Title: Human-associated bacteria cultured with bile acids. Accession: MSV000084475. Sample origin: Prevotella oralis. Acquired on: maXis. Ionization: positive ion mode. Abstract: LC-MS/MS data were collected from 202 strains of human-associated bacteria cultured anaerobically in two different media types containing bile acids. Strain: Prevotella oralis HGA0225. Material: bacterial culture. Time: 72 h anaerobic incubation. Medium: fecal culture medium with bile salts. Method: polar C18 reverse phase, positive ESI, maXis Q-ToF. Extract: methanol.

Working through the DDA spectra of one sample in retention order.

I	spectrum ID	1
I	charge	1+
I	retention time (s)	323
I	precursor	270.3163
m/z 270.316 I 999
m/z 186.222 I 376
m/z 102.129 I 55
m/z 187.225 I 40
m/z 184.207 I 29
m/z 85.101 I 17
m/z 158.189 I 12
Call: Ion formula C18H40N+; adduct and structure open. Class: Organonitrogen compounds.

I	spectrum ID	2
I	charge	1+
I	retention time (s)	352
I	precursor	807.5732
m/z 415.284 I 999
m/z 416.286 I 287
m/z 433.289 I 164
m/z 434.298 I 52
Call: Ion formula C48H80NaO8+; adduct and structure open. Class: Steroids and steroid derivatives.

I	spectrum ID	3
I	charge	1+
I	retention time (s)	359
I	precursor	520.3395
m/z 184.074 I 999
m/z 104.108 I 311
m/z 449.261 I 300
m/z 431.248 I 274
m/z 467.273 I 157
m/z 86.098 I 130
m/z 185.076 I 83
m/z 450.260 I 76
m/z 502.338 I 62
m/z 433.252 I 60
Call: Fragment formulas: 184.074 C5H15NO4P+, 104.108 C5H14NO+. Lipid: LPC 18:2 (C26H50NO7P, [M+H]+).

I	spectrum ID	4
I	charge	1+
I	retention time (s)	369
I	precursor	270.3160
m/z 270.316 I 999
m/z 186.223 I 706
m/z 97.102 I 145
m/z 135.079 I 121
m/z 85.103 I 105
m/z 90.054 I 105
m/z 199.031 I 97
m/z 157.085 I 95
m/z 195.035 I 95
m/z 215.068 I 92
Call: Main product ions: 186.223 C12H28N+, 97.102 C7H13+, 85.103 C6H13+. Ion formula C18H40N+; adduct and structure open. Class: Organonitrogen compounds.

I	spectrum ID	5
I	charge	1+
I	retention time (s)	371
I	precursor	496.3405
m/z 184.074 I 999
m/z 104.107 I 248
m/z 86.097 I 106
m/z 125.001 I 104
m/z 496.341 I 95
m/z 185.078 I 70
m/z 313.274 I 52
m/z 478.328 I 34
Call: LPC 16:0, C24H50NO7P, [M+H]+; lysophosphatidylcholine by its class-specific fragments.

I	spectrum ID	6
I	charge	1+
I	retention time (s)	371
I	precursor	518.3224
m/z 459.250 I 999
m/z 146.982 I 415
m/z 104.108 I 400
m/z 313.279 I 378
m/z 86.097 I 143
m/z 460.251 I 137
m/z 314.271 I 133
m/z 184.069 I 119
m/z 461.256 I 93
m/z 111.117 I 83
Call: Main product ions: 459.250 C21H41NaO7P+, 314.271 C18H36NO3+, 146.982 C2H5NaO4P+, 111.117 C8H15+, 104.108 C5H14NO+, 86.097 C5H12N+. Lipid LPC 16:0 (C24H50NO7P, [M+Na]+); chains and positions are not fixed.

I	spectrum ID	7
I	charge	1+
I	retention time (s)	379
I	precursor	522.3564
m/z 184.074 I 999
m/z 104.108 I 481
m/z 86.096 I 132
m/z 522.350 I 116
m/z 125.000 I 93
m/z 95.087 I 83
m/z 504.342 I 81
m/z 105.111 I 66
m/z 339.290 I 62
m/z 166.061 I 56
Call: Peaks explained: 184.074 C5H15NO4P+, 104.108 C5H14NO+. Level 3: LPC 18:1 | C26H52NO7P | [M+H]+.

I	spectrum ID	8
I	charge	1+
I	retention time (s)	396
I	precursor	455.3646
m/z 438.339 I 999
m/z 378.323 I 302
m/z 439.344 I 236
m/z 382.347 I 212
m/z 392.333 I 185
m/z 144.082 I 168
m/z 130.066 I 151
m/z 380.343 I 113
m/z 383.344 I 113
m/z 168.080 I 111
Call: Assigned ions: 438.339 C29H44NO2+, 392.333 C28H42N+, 382.347 C27H44N+. Tentative composition C29H47N2O2+.
Structure candidates for C29H46N2O2 [M+H]+, most likely first: [(Z)-octadec-9-enyl] 2-amino-3-(1H-indol-3-yl)propanoate, CCCCCCCCC=CCCCCCCCCOC(=O)C(N)Cc1c[nH]c2ccccc12: 0.15; other: 0.85

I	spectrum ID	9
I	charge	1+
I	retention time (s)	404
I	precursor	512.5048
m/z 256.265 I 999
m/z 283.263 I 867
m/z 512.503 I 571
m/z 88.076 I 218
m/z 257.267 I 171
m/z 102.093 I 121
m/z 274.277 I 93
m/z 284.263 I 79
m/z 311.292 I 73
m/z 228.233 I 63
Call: Main product ions: 283.263 C18H35O2+, 256.265 C16H34NO+, 102.093 C5H12NO+, 88.076 C4H10NO+. Ion formula C32H66NO3+; adduct and structure open.

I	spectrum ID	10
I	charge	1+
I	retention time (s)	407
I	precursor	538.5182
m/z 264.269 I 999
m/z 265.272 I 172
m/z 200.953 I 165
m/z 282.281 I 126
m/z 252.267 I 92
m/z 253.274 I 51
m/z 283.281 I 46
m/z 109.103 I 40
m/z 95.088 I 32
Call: Assigned ions: 282.281 C18H36NO+, 264.269 C18H34N+, 109.103 C8H13+. Lipid: Cer 18:1;O2/16:0 (C34H67NO3, [M+H]+).

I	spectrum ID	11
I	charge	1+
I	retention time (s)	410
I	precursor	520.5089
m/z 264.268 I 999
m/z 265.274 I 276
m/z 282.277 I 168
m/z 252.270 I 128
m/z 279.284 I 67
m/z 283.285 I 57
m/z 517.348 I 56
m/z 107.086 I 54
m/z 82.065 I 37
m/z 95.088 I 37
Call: Fragment formulas: 264.268 C18H34N+, 252.270 C17H34N+, 107.086 C8H11+. Head-group and chain ions give ceramide: Cer 18:1;O2/16:0, C34H67NO3, [M+H-H2O]+.

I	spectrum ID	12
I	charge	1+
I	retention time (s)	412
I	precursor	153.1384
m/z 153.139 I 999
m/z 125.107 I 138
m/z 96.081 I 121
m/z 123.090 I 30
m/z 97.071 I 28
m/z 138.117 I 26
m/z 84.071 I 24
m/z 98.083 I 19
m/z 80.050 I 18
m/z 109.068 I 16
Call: Assigned ions: 125.107 C7H13N2+, 96.081 C6H10N+, 80.050 C5H6N+. Ion formula C9H17N2+; adduct and structure open.
